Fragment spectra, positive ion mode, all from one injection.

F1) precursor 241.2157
strong (>30%): 57.0701 [C4H9+ loss of C11H20O2] 69.0699 [C5H9+ loss of C10H20O2] 71.0855 [C5H11+ loss of C10H18O2] 81.0698 [C6H9+ loss of C9H20O2] 83.0854 [C6H11+ loss of C9H18O2] 93.0698 [C7H9+ loss of C8H20O2] 95.0854 [C7H11+ loss of C8H18O2] 97.0647 [C6H9O+ loss of C9H20O] 97.1011 [C7H13+ loss of C8H16O2] 105.0334 107.0855 [C8H11+ loss of C7H18O2] 109.1011 [C8H13+ loss of C7H16O2] 121.1010 [C9H13+ loss of C6H16O2] 135.1167 149.1323 177.1636 [C13H21+ loss of C2H8O2] 200.2007 205.1950 [C15H25+ loss of 2 H2O]
Interpretation: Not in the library, but it fragments like FA 18:1 offset by -42.0470 = -C3H6. That gives C15H28O2 ([M+H]+). Suggests C3H6 fewer (shorter chain). The formula is firmer than the structure. Retention time: 6.0 min.

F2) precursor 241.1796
strong (>30%): 57.0701 [C4H9+ loss of C10H16O3] 93.0699 [C7H9+ loss of C7H16O3] 95.0855 [C7H11+ loss of C7H14O3] 121.1011 [C9H13+ loss of C5H12O3] 127.1116 177.1637 [C13H21+ loss of CH2O2 + H2O]
medium (5-30%): 55.0545 [C4H7+ loss of C10H18O3] 67.0543 [C5H7+ loss of C9H18O3] 69.0700 [C5H9+ loss of C9H16O3] 79.0542 [C6H7+ loss of C8H18O3] 81.0698 [C6H9+ loss of C8H16O3] 97.0648 [C6H9O+ loss of C8H16O2] 97.1012 [C7H13+ loss of C7H12O3] 107.0855 [C8H11+ loss of C6H14O3] 109.1011 [C8H13+ loss of C6H12O3] 135.1168 [C10H15+ loss of C4H10O3] 187.1481 [C14H19+ loss of 3 H2O] 205.1585 [C14H21O+ loss of 2 H2O]
Interpretation: Level 3: related to the [M+H-H2O]+ ion of 8-hydroxy-8-(3-octyloxiran-2-yl)octanoic acid, CCCCCCCCC1OC1C(O)CCCCCCC(=O)O, with -C4H8 (-56.0626 Da). That gives C14H25O3+. The link is tentative. Retention time: 5.8 min.

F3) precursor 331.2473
strong (>30%): 69.0699 [C5H9+] 101.0597 [C5H9O2+] 111.0439 [C6H7O2+] 129.0544 [C6H9O3+] 147.0650 [C6H11O4+ loss of C12H24O]
medium (5-30%): 55.0545 [C4H7+] 81.0698 [C6H9+] 83.0490 [C5H7O+] 83.0854 [C6H11+] 95.0855 [C7H11+] 97.1011 [C7H13+] 109.1011 [C8H13+] 111.1168 [C8H15+] 121.1011 [C9H13+] 135.1166 [C10H15+ loss of C8H20O5] 149.0597 [C9H9O2+ loss of C9H26O3] 269.2672 295.2272 [C18H31O3+ loss of 2 H2O]
Interpretation: Likely formula C18H34O5 ([M+H]+, ion C18H35O5+). (p = 0.99). Retention time: 5.9 min.

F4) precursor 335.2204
strong (>30%): 335.2194 [precursor]
medium (5-30%): 317.2098 [C20H29O3+ loss of H2O]
weak (<5%): 69.0699 [C5H9+] 81.0699 [C6H9+] 93.0698 [C7H9+] 95.0854 [C7H11+] 101.0597 [C5H9O2+] 107.0855 [C8H11+] 109.1011 [C8H13+] 111.0439 [C6H7O2+] 111.0804 [C7H11O+] 115.0390 [C5H7O3+] 121.1011 [C9H13+] 123.0802 [C8H11O+] 125.0959 [C8H13O+] 129.0545 [C6H9O3+] 147.0653 [C6H11O4+ loss of C14H20] 271.2055 [C19H27O+ loss of CH2O2 + H2O]
Interpretation: Best ion formula, uncertain: C20H31O4+. (p = 0.72). Retention time: 5.2 min.

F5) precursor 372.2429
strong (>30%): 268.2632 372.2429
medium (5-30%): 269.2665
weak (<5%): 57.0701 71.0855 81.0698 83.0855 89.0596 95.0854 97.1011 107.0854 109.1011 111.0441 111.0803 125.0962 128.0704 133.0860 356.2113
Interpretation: Unassigned. Retention time: 5.9 min.

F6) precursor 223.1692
strong (>30%): 81.0698 [C6H9+ loss of C8H14O2] 93.0698 [C7H9+ loss of C7H14O2] 95.0854 [C7H11+ loss of C7H12O2] 107.0854 [C8H11+ loss of C6H12O2] 109.1011 [C8H13+ loss of C6H10O2] 113.9635 121.1011 [C9H13+ loss of C5H10O2] 141.9584 145.1010 [C11H13+ loss of C3H10O2] 149.0232 159.9689 177.1636 [C13H21+ loss of CH2O2] 187.1480 [C14H19+ loss of 2 H2O] 205.1585 [C14H21O+ loss of H2O] 223.1684 [precursor]
medium (5-30%): 135.1166 [C10H15+ loss of C4H8O2] 182.9850 205.1221
Interpretation: Ion formula C14H23O2+; adduct and structure open. (p = 1.00). Retention time: 5.9 min.

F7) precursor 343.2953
strong (>30%): 240.2321 [C15H30NO+ loss of C4H9NO2]
medium (5-30%): 163.0752 241.2355
weak (<5%): 69.0699 71.0492 71.0855 [C5H11+] 81.0699 [C6H9+] 83.0855 [C6H11+] 95.0855 [C7H11+] 105.0335 107.0855 109.1012 [C8H13+] 125.0960 135.1167 137.0598 183.1743 [C12H23O+ loss of C7H16N2O2] 254.2479 291.1951
Interpretation: C19H38N2O3, [M+H]+: Lauramidopropyl betaine or an isomer (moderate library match). CCCCCCCCCCCC(=O)NCCC[N+](C)(C)CC(=O)[O-] Chain isomers are possible. (Organic acids and derivatives / Carboxylic acids and derivatives). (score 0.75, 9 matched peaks). Retention time: 5.3 min.

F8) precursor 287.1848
strong (>30%): 81.0699 [C6H9+] 101.0597 [C5H9O2+ loss of C10H18O3] 111.0440 [C6H7O2+ loss of C9H20O3] 113.0596 [C6H9O2+ loss of C9H18O3] 123.1168 [C9H15+ loss of C6H12O5] 129.0545 [C6H9O3+ loss of C9H18O2] 147.0651 [C6H11O4+ loss of C9H16O] 241.2355
medium (5-30%): 55.0545 [C4H7+] 67.0543 [C5H7+] 71.0492 [C4H7O+] 93.0699 [C7H9+ loss of C8H18O5] 95.0855 [C7H11+ loss of C8H16O5] 99.0441 [C5H7O2+ loss of C10H20O3] 128.1068 141.0546 [C7H9O3+ loss of C8H18O2] 188.1281 217.0859
Interpretation: Ion formula C15H27O5+; adduct and structure open. (p = 0.93). Retention time: 5.2 min.

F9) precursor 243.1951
strong (>30%): 71.0492 [C4H7O+ loss of C10H20O2] 81.0699 [C6H9+ loss of C8H18O3] 95.0855 [C7H11+ loss of C7H16O3] 97.1012 [C7H13+ loss of C7H14O3] 109.1012 [C8H13+ loss of C6H14O3] 123.1168 [C9H15+ loss of C5H12O3] 189.1638 [C14H21+ loss of 3 H2O] 243.1946 [precursor]
medium (5-30%): 57.0338 [C3H5O+ loss of C11H22O2] 57.0702 [C4H9+ loss of C10H18O3] 67.0543 [C5H7+ loss of C9H20O3] 69.0700 [C5H9+ loss of C9H18O3] 83.0855 [C6H11+ loss of C8H16O3] 85.0647 [C5H9O+ loss of C9H18O2] 121.1012 [C9H13+ loss of C5H14O3] 133.1011 [C10H13+ loss of C4H14O3] 179.1795 197.1899
Interpretation: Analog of FA 18:2;O; mass difference -54.0470, -C4H6. Formula C14H26O3, [M+H]+. The formula is firmer than the structure. Retention time: 5.8 min.

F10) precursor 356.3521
strong (>30%): 254.2477 [C16H32NO+ loss of C6H14O] 356.3519 [precursor]
medium (5-30%): 71.0492 [C4H7O+] 81.0699 [C6H9+] 85.0648 [C5H9O+] 95.0855 [C7H11+] 97.0647 [C6H9O+] 153.1274 [C10H17O+] 171.1379 [C10H19O2+ loss of C12H27N] 186.2216 [C12H28N+ loss of C10H18O2] 270.2790 [C17H36NO+ loss of C5H10O]
weak (<5%): 67.0543 [C5H7+] 69.0699 [C5H9+] 83.0855 [C6H11+] 109.1012 [C8H13+] 112.0758 [C6H10NO+] 135.1168 [C10H15+] 155.1431 [C10H19O+]
Interpretation: Best ion formula, uncertain: C22H46NO2+. (p = 0.77). Retention time: 5.4 min.

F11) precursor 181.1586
strong (>30%): 81.0699 [C6H9+ loss of C6H12O] 83.0855 [C6H11+ loss of C6H10O] 95.0855 [C7H11+ loss of C5H10O] 107.0855 [C8H11+ loss of C4H10O] 121.1011 [C9H13+ loss of C3H8O] 163.1480 [C12H19+ loss of H2O] 181.1585 [precursor]
medium (5-30%): 55.0545 [C4H7+ loss of C8H14O] 67.0543 [C5H7+ loss of C7H14O] 69.0699 [C5H9+ loss of C7H12O] 93.0698 [C7H9+ loss of C5H12O] 95.0491 [C6H7O+ loss of C6H14] 97.0648 [C6H9O+ loss of C6H12] 97.1011 [C7H13+ loss of C5H8O] 111.0804 [C7H11O+ loss of C5H10] 135.0804 135.1169 [C10H15+ loss of C2H6O] 163.0753
Interpretation: Ion formula C12H21O+; adduct and structure open. (p = 1.00). Retention time: 5.5 min.

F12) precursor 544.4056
strong (>30%): 71.0855 [C5H11+] 89.0596 [C4H9O2+] 133.0859 [C6H13O3+]
medium (5-30%): 57.0702 [C4H9+] 59.0494 [C3H7O+] 73.0648 [C4H9O+] 87.0441 [C4H7O2+] 101.0597 [C5H9O2+] 117.0910 [C6H13O2+] 130.0863 177.1121 [C8H17O4+] 201.1848 [C12H25O2+] 245.2111 [C14H29O3+] 527.3807
weak (<5%): 69.0700 [C5H9+] 125.0961 [C8H13O+] 157.1586 [C10H21O+] 173.0809 [C8H13O4+]
Interpretation: Ion formula C26H58NO10+; adduct and structure open. Class: Organooxygen compounds. (p = 1.00). Retention time: 5.8 min.

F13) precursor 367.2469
strong (>30%): 293.2108 [C18H29O3+ loss of C3H6O2] 367.2482 [precursor]
medium (5-30%): 59.0494 [C3H7O+] 67.0543 [C5H7+] 69.0699 [C5H9+] 71.0855 [C5H11+] 81.0698 [C6H9+] 93.0698 [C7H9+] 95.0855 [C7H11+] 97.1010 [C7H13+] 99.0804 [C6H11O+] 107.0854 [C8H11+] 109.1011 [C8H13+] 121.1010 [C9H13+] 125.0960 [C8H13O+] 211.0941 275.1999 [C18H27O2+ loss of C3H8O3] 294.2142
Interpretation: Ion formula C21H35O5+; adduct and structure open. (p = 0.96). Retention time: 5.9 min.

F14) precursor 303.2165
strong (>30%): 87.0440 [C4H7O2+] 97.1012 [C7H13+] 113.0596 [C6H9O2+ loss of C10H22O3] 115.0389 [C5H7O3+ loss of C11H24O2]
medium (5-30%): 55.0545 [C4H7+] 57.0702 [C4H9+] 69.0699 [C5H9+] 71.0856 [C5H11+] 81.0699 [C6H9+] 83.0855 [C6H11+] 95.0855 [C7H11+] 111.1168 [C8H15+ loss of C8H16O5] 133.0495 [C5H9O4+ loss of C11H22O] 137.0596 [C8H9O2+ loss of C8H22O3] 163.1479 [C12H19+ loss of C4H12O5] 181.1586 [C12H21O+ loss of C4H10O4] 241.2354 267.1963
Interpretation: Likely formula C16H30O5 ([M+H]+, ion C16H31O5+). (p = 0.91). Retention time: 5.3 min.

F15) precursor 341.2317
strong (>30%): 83.0854 [C6H11+] 97.1011 [C7H13+] 125.0960 [C8H13O+] 189.1120 [C9H17O4+ loss of C10H16O]
medium (5-30%): 55.0545 [C4H7+] 67.0543 [C5H7+] 69.0699 [C5H9+] 81.0699 [C6H9+] 93.0698 [C7H9+] 95.0854 [C7H11+] 107.0855 [C8H11+] 121.1011 [C9H13+] 135.1167 [C10H15+] 139.1117 [C9H15O+] 149.0960 [C10H13O+ loss of C9H20O4] 153.0909 [C9H13O2+ loss of C10H20O3] 153.1272 [C10H17O+ loss of C9H16O4] 171.1014 [C9H15O3+ loss of C10H18O2]
Interpretation: Ion formula C19H33O5+; adduct and structure open. (p = 0.97). Retention time: 5.8 min.

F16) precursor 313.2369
strong (>30%): 57.0701 [C4H9+] 69.0699 [C5H9+] 81.0698 [C6H9+] 83.0855 [C6H11+] 85.0284 [C4H5O2+] 91.0542 [C7H7+] 95.0855 [C7H11+] 101.0597 [C5H9O2+] 109.1012 [C8H13+] 137.0960 [C9H13O+ loss of C9H20O3] 277.2161 [C18H29O2+ loss of 2 H2O] 295.2262 [C18H31O3+ loss of H2O]
medium (5-30%): 67.0543 [C5H7+] 93.0699 [C7H9+] 97.1012 [C7H13+] 121.1011 [C9H13+ loss of C9H20O4] 125.0960 [C8H13O+ loss of C10H20O3] 127.1117 [C8H15O+ loss of C10H18O3]
Interpretation: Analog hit: FA 18:2;O | [M+H]+ | delta +15.9949 | +O. Formula C18H32O4, [M+H]+. The formula is firmer than the structure. Retention time: 5.8 min.

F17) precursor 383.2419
strong (>30%): 67.0543 [C5H7+] 109.1012 [C8H13+] 383.2430 [precursor]
medium (5-30%): 69.0699 [C5H9+] 71.0492 [C4H7O+] 81.0699 [C6H9+] 83.0855 [C6H11+] 85.0647 [C5H9O+] 91.0542 [C7H7+] 93.0698 [C7H9+] 95.0855 [C7H11+] 99.0441 [C5H7O2+] 107.0855 [C8H11+] 111.0805 [C7H11O+] 119.0855 [C9H11+] 137.0959 [C9H13O+] 155.1065 [C9H15O2+] 173.1172 [C9H17O3+]
Interpretation: Best ion formula, uncertain: C21H35O6+. Another ion of the same compound would help confirm this. (p = 0.78). Retention time: 5.5 min.

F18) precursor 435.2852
strong (>30%): 121.0395 [C6H5N2O+] 417.2741 [C24H37N2O4+ loss of H2O] 435.2842 [precursor]
medium (5-30%): 57.0702 [C4H9+] 71.0855 [C5H11+] 81.0698 [C6H9+] 83.0854 [C6H11+] 89.0596 111.0803 [C7H11O+] 139.0501 [C6H7N2O2+] 175.0965 [C8H15O4+] 418.2775
weak (<5%): 69.0699 [C5H9+] 95.0854 [C7H11+] 121.1009 122.0430 133.0858 141.1273 [C9H17O+]
Interpretation: Precursor ion composition C24H39N2O5+; no structure assigned. Retention time: 5.8 min.

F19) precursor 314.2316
strong (>30%): 81.0699 [C6H9+] 95.0855 [C7H11+] 98.0600 [C5H8NO+] 115.0865 149.0596 [C9H9O2+ loss of C8H23NO2] 268.2271 [C16H30NO2+ loss of CH2O2]
medium (5-30%): 57.0701 [C4H9+] 67.0543 [C5H7+] 69.0700 [C5H9+] 71.0856 [C5H11+] 83.0855 [C6H11+] 97.0648 [C6H9O+] 107.0854 [C8H11+] 109.1012 [C8H13+] 116.0705 [C5H10NO2+ loss of C12H22O2] 121.1011 [C9H13+ loss of C8H19NO4] 155.1429 [C10H19O+ loss of C7H13NO3] 226.2163 [C14H28NO+ loss of C3H4O3]
Interpretation: Best ion formula, uncertain: C17H32NO4+. (p = 0.81). Retention time: 5.6 min.

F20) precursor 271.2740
strong (>30%): 240.2319 [C15H30NO+ loss of CH5N] 271.2740 [precursor]
medium (5-30%): 76.0392 81.0698 [C6H9+ loss of C10H26N2O] 95.0854 [C7H11+ loss of C9H24N2O] 241.2353 254.2475 [C16H32NO+ loss of NH3]
weak (<5%): 57.0701 67.0543 69.0699 71.0855 72.0807 83.0854 [C6H11+ loss of C10H24N2O] 97.1011 [C7H13+ loss of C9H22N2O] 109.1011 133.1010 137.1324 [C10H17+ loss of C6H18N2O] 155.1428
Interpretation: Likely formula C16H34N2O ([M+H]+, ion C16H35N2O+). (p = 0.97). Retention time: 5.2 min.
Candidates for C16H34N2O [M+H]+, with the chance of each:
25% N-[3-(methylamino)propyl]dodecanamide, CCCCCCCCCCCC(=O)NCCCNC
75% none of these

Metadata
Instrument: Q Exactive
Preparation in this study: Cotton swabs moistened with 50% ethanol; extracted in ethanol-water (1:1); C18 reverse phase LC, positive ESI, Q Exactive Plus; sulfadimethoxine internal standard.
Method: C18 positive ESI Q Exactive Plus
Run type: pooled QC
Title: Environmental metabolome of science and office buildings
